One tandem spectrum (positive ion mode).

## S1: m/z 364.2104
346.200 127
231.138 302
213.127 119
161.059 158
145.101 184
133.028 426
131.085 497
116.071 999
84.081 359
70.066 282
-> Likely formula C20H29NO5 ([M+H]+, ion C20H30NO5+). tR 7.5 min.
Assigned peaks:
- 346.200 C20H28NO4+
- 231.138 C15H19O2+
- 213.127 C15H17O+
- 161.059 C10H9O2+
- 145.101 C11H13+
- 133.028 C8H5O2+
- 131.085 C10H11+
- 116.071 C5H10NO2+
- 84.081 C5H10N+
- 70.066 C4H8N+

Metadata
The study covers: Bacteria, Fungi
Acquired on: Q Exactive Plus
Material: building material coupon swab
Setting: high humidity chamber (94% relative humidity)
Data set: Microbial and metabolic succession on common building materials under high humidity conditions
